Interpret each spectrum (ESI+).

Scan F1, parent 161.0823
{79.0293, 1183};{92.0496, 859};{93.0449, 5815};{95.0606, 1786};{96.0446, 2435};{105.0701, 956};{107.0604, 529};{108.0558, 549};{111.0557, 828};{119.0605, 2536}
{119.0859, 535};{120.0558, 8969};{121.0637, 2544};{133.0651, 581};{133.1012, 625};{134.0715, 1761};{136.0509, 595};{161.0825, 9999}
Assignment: Main product ions: 120.0558 C6H6N3+, 119.0605 C7H7N2+, 93.0449 C5H5N2+. Ion formula C8H9N4+; adduct and structure open. Elutes at 0.2 min.

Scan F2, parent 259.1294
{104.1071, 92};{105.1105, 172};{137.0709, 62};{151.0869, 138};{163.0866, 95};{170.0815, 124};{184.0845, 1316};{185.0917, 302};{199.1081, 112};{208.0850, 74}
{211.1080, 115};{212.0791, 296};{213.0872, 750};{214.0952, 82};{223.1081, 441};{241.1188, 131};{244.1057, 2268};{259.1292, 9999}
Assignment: Ion C11H19N2O5+, likely [M+H]+ of C11H18N2O5; structure open. Elutes at 0.7 min.
Possible structures for C11H18N2O5 [M+H]+ (probability): aplysiapalythine C, CN=C1CC(O)(CO)CC(NCC(=O)O)=C1OC 0.29; COC1=C(NC=C(O)CO)CC(O)(CO)CC1=N (in silico) 0.06; none of these 0.65

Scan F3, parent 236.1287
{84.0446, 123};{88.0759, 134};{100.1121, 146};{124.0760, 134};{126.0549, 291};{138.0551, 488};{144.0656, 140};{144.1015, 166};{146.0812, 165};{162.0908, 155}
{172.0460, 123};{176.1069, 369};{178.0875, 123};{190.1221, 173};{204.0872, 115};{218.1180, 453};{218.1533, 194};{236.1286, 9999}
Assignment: Main product ions: 218.1180 C13H16NO2+, 176.1069 C11H14NO+, 138.0551 C7H8NO2+, 126.0549 C6H8NO2+. Ion formula C13H18NO3+; adduct and structure open. Elutes at 0.7 min.

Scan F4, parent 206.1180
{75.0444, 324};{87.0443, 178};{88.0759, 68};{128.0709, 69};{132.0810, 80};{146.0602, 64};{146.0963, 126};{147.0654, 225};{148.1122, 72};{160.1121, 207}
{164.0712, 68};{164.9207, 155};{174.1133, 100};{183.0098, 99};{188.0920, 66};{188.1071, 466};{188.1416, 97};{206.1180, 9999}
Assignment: Fragment formulas: 188.1071 C12H14NO+, 160.1121 C11H14N+, 87.0443 C4H7O2+, 75.0444 C3H7O2+. Ion formula C12H16NO2+; adduct and structure open. Elutes at 0.7 min.

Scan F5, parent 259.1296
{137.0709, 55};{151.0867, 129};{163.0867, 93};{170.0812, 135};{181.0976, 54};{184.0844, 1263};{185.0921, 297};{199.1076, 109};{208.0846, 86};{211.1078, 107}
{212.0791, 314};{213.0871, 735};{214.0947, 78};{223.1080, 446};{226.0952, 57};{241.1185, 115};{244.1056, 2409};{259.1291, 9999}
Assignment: Peaks explained: 223.1080 C11H15N2O3+, 213.0871 C9H13N2O4+. Ion C11H19N2O5+, likely [M+H]+ of C11H18N2O5; structure open. Elutes at 0.9 min.
Possible structures for C11H18N2O5 [M+H]+ (probability): aplysiapalythine C, CN=C1CC(O)(CO)CC(NCC(=O)O)=C1OC 0.29; COC1=C(NC=C(O)CO)CC(O)(CO)CC1=N (in silico) 0.06; none of these 0.65

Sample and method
Source given for the study: environmental samples
MS platform: Q Exactive
Preparation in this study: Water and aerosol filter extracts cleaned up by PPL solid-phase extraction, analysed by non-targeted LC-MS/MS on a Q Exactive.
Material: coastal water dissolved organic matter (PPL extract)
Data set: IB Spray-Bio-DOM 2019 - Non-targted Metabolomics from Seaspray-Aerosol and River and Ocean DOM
